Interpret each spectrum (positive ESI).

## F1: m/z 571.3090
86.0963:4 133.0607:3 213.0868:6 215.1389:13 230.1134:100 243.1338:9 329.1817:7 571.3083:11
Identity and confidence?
Likely formula C25H42N6O9 ([M+H]+, ion C25H43N6O9+). Likely class: Polypeptides. Estimated probability 0.97. RT = 4.2 min.
Possible structures for C25H42N6O9 [M+H]+ (probability): CCC(C)C(NC(=O)C(N)CCC(=O)O)C(=O)NC(C(=O)N1CCCC1C(=O)NC(CC(N)=O)C(=O)O)C(C)C, p=0.49 | not listed, p=0.51
Annotated peaks: 213.0868 C9H13N2O4+ | 215.1389 C10H19N2O3+ | 230.1134 C9H16N3O4+ | 243.1338 C11H19N2O4+ | 329.1817 C14H25N4O5+ | 571.3083 C25H43N6O9+ (precursor)

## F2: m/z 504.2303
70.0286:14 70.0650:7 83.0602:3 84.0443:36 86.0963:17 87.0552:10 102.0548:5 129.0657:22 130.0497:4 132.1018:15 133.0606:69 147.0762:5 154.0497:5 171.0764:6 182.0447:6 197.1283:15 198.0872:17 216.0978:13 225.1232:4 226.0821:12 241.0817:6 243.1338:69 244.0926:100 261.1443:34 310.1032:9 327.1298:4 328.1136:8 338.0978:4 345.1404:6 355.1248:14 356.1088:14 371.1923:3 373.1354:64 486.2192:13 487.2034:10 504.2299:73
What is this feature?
Likely formula C20H33N5O10 ([M+H]+, ion C20H34N5O10+). Estimated probability 0.99. RT = 4.3 min.
Annotated peaks: 70.0286 C3H4NO+ | 70.0650 C4H8N+ | 84.0443 C4H6NO+ | 86.0963 C5H12N+ | 87.0552 C3H7N2O+ | 102.0548 C4H8NO2+ | 129.0657 C5H9N2O2+ | 132.1018 C6H14NO2+ | 133.0606 C4H9N2O3+ | 147.0762 C5H11N2O3+ | 154.0497 C7H8NO3+ | 171.0764 C7H11N2O3+ | 182.0447 C8H8NO4+ | 197.1283 C10H17N2O2+ | 198.0872 C8H12N3O3+ | 216.0978 C8H14N3O4+ | 226.0821 C9H12N3O4+ | 241.0817 C10H13N2O5+ | 243.1338 C11H19N2O4+ | 244.0926 C9H14N3O5+ | 261.1443 C11H21N2O5+ | 310.1032 C13H16N3O6+ | 328.1136 C13H18N3O7+ | 345.1404 C13H21N4O7+ | 355.1248 C14H19N4O7+ | 356.1088 C14H18N3O8+ | 373.1354 C14H21N4O8+ | 486.2192 C20H32N5O9+ loss of H2O | 487.2034 C20H31N4O10+ loss of NH3 | 504.2299 C20H34N5O10+ (precursor)

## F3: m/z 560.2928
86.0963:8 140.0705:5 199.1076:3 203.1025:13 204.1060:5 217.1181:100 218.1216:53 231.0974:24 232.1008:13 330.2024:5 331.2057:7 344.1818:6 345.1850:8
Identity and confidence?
Likely formula C24H41N5O10 ([M+H]+, ion C24H42N5O10+). Likely class: Polypeptides. Estimated probability 0.96. RT = 4.3 min.
Possible structures for C24H41N5O10 [M+H]+ (probability): CCC(C)C(NC(=O)C(CCC(=O)O)NC(=O)C(N)C(C)O)C(=O)N1CCCC1C(=O)NC(C(=O)O)C(C)O (in silico), p=0.12 | CC(C)CC(NC(=O)C(CCC(=O)O)NC(=O)C(N)C(C)O)C(=O)N1CCCC1C(=O)NC(C(=O)O)C(C)O (in silico), p=0.07 | not listed, p=0.81
Annotated peaks: 86.0963 C5H12N+ | 140.0705 C7H10NO2+ | 203.1025 C8H15N2O4+ | 217.1181 C9H17N2O4+ | 231.0974 C9H15N2O5+ | 330.2024 C15H28N3O5+ | 344.1818 C15H26N3O6+

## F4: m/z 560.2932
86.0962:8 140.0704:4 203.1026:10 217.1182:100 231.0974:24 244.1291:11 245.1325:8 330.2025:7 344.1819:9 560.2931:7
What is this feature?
Likely formula C24H41N5O10 ([M+H]+, ion C24H42N5O10+). Likely class: Polypeptides. Estimated probability 0.96. RT = 4.3 min.
Possible structures for C24H41N5O10 [M+H]+ (probability): CCC(C)C(NC(=O)C(CCC(=O)O)NC(=O)C(N)C(C)O)C(=O)N1CCCC1C(=O)NC(C(=O)O)C(C)O (in silico), p=0.12 | CC(C)CC(NC(=O)C(CCC(=O)O)NC(=O)C(N)C(C)O)C(=O)N1CCCC1C(=O)NC(C(=O)O)C(C)O (in silico), p=0.07 | not listed, p=0.81
Annotated peaks: 86.0962 C5H12N+ | 140.0704 C7H10NO2+ | 203.1026 C8H15N2O4+ | 217.1182 C9H17N2O4+ | 231.0974 C9H15N2O5+ | 244.1291 C10H18N3O4+ | 245.1325 C19H17+ | 330.2025 C15H28N3O5+ | 344.1819 C15H26N3O6+ | 560.2931 C24H42N5O10+ (precursor)

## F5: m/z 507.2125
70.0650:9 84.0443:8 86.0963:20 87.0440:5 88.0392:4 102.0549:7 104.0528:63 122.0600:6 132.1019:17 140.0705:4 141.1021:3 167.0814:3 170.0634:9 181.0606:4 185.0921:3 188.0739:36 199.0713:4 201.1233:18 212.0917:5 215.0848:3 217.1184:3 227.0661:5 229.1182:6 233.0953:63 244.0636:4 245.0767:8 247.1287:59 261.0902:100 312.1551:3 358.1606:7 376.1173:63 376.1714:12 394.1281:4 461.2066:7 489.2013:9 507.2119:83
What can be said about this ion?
Likely formula C20H34N4O9S ([M+H]+, ion C20H35N4O9S+). Likely class: Polypeptides. Estimated probability 0.99. RT = 4.3 min.
Possible structures for C20H34N4O9S [M+H]+ (probability): CSCCC(N)C(=O)NC(CCC(=O)O)C(=O)NC(CC(=O)O)C(=O)NC(CC(C)C)C(=O)O (in silico), p=0.07 | CCC(C)C(NC(=O)C(CC(=O)O)NC(=O)C(CCC(=O)O)NC(=O)C(N)CCSC)C(=O)O (in silico), p=0.05 | not listed, p=0.88
Annotated peaks: 70.0650 C4H8N+ | 84.0443 C4H6NO+ | 86.0963 C5H12N+ | 87.0440 C4H7O2+ | 102.0549 C4H8NO2+ | 104.0528 C4H10NS+ | 122.0600 C7H8NO+ | 132.1019 C6H14NO2+ | 140.0705 C7H10NO2+ | 170.0634 C8H12NOS+ | 181.0606 C8H9N2O3+ | 188.0739 C8H14NO2S+ | 201.1233 C9H17N2O3+ | 212.0917 C10H14NO4+ | 227.0661 C9H11N2O5+ | 229.1182 C10H17N2O4+ | 244.0636 C10H14NO4S+ | 245.0767 C9H13N2O6+ | 247.1287 C10H19N2O5+ | 358.1606 C15H24N3O7+ | 376.1173 C14H22N3O7S+ | 376.1714 C15H26N3O8+ | 461.2066 C19H33N4O7S+ loss of CH2O2 | 489.2013 C20H33N4O8S+ loss of H2O | 507.2119 C20H35N4O9S+ (precursor)

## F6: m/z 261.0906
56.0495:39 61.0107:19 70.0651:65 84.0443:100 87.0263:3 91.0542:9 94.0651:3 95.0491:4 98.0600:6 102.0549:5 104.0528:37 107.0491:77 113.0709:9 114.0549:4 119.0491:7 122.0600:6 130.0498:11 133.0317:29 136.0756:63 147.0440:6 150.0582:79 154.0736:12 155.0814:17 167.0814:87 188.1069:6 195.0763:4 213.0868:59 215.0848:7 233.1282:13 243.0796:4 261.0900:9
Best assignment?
Composition C10H17N2O4S+; not identified further. Likely class: Carboxylic acids and derivatives. Estimated probability 1.00. RT = 4.4 min.
Annotated peaks: 56.0495 C3H6N+ | 61.0107 C2H5S+ | 70.0651 C4H8N+ | 84.0443 C4H6NO+ | 91.0542 C7H7+ | 98.0600 C5H8NO+ | 102.0549 C4H8NO2+ | 104.0528 C4H10NS+ | 107.0491 C7H7O+ | 113.0709 C5H9N2O+ | 119.0491 C8H7O+ | 122.0600 C7H8NO+ | 130.0498 C5H8NO3+ | 133.0317 C5H9O2S+ | 136.0756 C8H10NO+ | 147.0440 C9H7O2+ | 150.0582 C5H12NO2S+ | 154.0736 C7H10N2O2+• | 155.0814 C7H11N2O2+ | 167.0814 C8H11N2O2+ loss of C2H6O2S | 213.0868 C9H13N2O4+ loss of CH4S | 215.0848 C9H15N2O2S+ loss of CH2O2 | 261.0900 C10H17N2O4S+ (precursor)

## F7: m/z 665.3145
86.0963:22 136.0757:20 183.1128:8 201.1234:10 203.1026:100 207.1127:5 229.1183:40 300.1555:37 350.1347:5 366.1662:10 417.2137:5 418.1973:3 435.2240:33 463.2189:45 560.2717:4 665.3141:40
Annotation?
Likely formula C30H44N6O11 ([M+H]+, ion C30H45N6O11+). Likely class: Polypeptides. Estimated probability 0.99. RT = 4.4 min.
Possible structures for C30H44N6O11 [M+H]+ (probability): CC(C)CC(N)C(=O)NC(CC(=O)O)C(=O)NC(C)C(=O)NC(Cc1ccc(O)cc1)C(=O)N1CCCC1C(=O)NC(CO)C(=O)O (in silico), p=0.17 | not listed, p=0.83
Annotated peaks: 86.0963 C5H12N+ | 136.0757 C8H10NO+ | 183.1128 C9H15N2O2+ | 201.1234 C9H17N2O3+ | 203.1026 C8H15N2O4+ | 207.1127 C11H15N2O2+ | 229.1183 C10H17N2O4+ | 300.1555 C13H22N3O5+ | 350.1347 C16H20N3O6+ | 366.1662 C17H24N3O6+ | 417.2137 C21H29N4O5+ | 435.2240 C21H31N4O6+ | 463.2189 C22H31N4O7+ | 560.2717 C27H38N5O8+ | 665.3141 C30H45N6O11+ (precursor)

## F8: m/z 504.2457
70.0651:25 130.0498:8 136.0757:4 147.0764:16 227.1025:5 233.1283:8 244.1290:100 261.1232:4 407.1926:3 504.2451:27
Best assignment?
Likely formula C24H33N5O7 ([M+H]+, ion C24H34N5O7+). Likely class: Polypeptides. Estimated probability 1.00. RT = 4.4 min.
Possible structures for C24H33N5O7 [M+H]+ (probability): NC(=O)CCC(NC(=O)C1CCCN1C(=O)C(Cc1ccc(O)cc1)NC(=O)C1CCCN1)C(=O)O (in silico), p=0.23 | not listed, p=0.77
Annotated peaks: 70.0651 C4H8N+ | 130.0498 C5H8NO3+ | 136.0757 C8H10NO+ | 147.0764 C5H11N2O3+ | 227.1025 C10H15N2O4+ | 233.1283 C13H17N2O2+ | 244.1290 C10H18N3O4+ | 504.2451 C24H34N5O7+ (precursor)

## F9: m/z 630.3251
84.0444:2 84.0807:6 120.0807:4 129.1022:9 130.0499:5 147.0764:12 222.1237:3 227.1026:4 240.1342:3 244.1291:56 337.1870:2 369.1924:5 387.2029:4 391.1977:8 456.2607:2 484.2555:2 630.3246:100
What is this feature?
Likely formula C30H43N7O8 ([M+H]+, ion C30H44N7O8+). Likely class: Polypeptides. Estimated probability 0.97. RT = 4.4 min.
Possible structures for C30H43N7O8 [M+H]+ (probability): NCCCCC(NC(=O)C1CCC(=O)N1)C(=O)NC(Cc1ccccc1)C(=O)N1CCCC1C(=O)NC(CCC(N)=O)C(=O)O (in silico), p=0.23 | not listed, p=0.77
Annotated peaks: 84.0807 C5H10N+ | 120.0807 C8H10N+ | 129.1022 C6H13N2O+ | 130.0499 C5H8NO3+ | 147.0764 C5H11N2O3+ | 222.1237 C11H16N3O2+ | 227.1026 C10H15N2O4+ | 240.1342 C11H18N3O3+ | 244.1291 C10H18N3O4+ | 369.1924 C20H25N4O3+ | 387.2029 C20H27N4O4+ | 391.1977 C19H27N4O5+ | 630.3246 C30H44N7O8+ (precursor)

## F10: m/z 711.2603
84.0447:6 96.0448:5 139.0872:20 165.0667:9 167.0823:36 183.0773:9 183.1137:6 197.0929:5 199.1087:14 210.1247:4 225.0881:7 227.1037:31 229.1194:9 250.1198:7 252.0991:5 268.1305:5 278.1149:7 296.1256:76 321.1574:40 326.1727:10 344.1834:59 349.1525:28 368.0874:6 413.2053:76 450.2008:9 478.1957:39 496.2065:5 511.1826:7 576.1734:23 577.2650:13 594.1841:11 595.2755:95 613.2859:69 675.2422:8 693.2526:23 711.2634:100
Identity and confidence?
Formula only (level 4): C34H37ClF2N8O5, [M+H]+. RT = 4.4 min.
Annotated peaks: 84.0447 C4H6NO+ | 183.1137 C6H16FN2O3+ | 199.1087 C6H16FN2O4+ | 613.2859 C32H37N8O5+ loss of C2HClF2 | 693.2526 C34H36ClF2N8O4+ loss of H2O | 711.2634 C34H38ClF2N8O5+ (precursor)

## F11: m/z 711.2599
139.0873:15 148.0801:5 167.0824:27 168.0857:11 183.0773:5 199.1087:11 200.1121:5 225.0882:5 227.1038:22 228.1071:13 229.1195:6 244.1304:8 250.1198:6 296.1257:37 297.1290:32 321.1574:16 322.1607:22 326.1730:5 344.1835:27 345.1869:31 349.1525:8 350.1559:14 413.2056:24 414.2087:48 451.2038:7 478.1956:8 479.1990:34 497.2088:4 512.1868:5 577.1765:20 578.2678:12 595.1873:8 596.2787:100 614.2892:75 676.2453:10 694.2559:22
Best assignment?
Not annotated. RT = 4.4 min

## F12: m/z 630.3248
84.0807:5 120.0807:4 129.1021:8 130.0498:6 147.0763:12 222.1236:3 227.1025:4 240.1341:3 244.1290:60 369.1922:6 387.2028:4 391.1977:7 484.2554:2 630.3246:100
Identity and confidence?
Likely formula C30H43N7O8 ([M+H]+, ion C30H44N7O8+). Likely class: Polypeptides. Estimated probability 0.97. RT = 4.4 min.
Possible structures for C30H43N7O8 [M+H]+ (probability): NCCCCC(NC(=O)C1CCC(=O)N1)C(=O)NC(Cc1ccccc1)C(=O)N1CCCC1C(=O)NC(CCC(N)=O)C(=O)O (in silico), p=0.23 | not listed, p=0.77
Annotated peaks: 84.0807 C5H10N+ | 120.0807 C8H10N+ | 129.1021 C6H13N2O+ | 130.0498 C5H8NO3+ | 147.0763 C5H11N2O3+ | 222.1236 C11H16N3O2+ | 227.1025 C10H15N2O4+ | 240.1341 C11H18N3O3+ | 244.1290 C10H18N3O4+ | 369.1922 C20H25N4O3+ | 387.2028 C20H27N4O4+ | 391.1977 C19H27N4O5+ | 630.3246 C30H44N7O8+ (precursor)

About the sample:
Sample origin: Escherichia coli
Instrument: Orbitrap Fusion Lumos
Preparation in this study: Culture extracted with methanol-water (4:1); reverse phase C18 LC-MS/MS, positive electrospray, Orbitrap Fusion Lumos.
Run details: treatment: untreated; method: C18 reverse phase, positive ESI, Orbitrap Fusion Lumos; material: bacterial culture; strain: BL21(DE3); bile acid set: unconjugated (CD); extract: methanol-water (4:1); genotype: expressing Bifidobacterium bile salt hydrolase
Dataset: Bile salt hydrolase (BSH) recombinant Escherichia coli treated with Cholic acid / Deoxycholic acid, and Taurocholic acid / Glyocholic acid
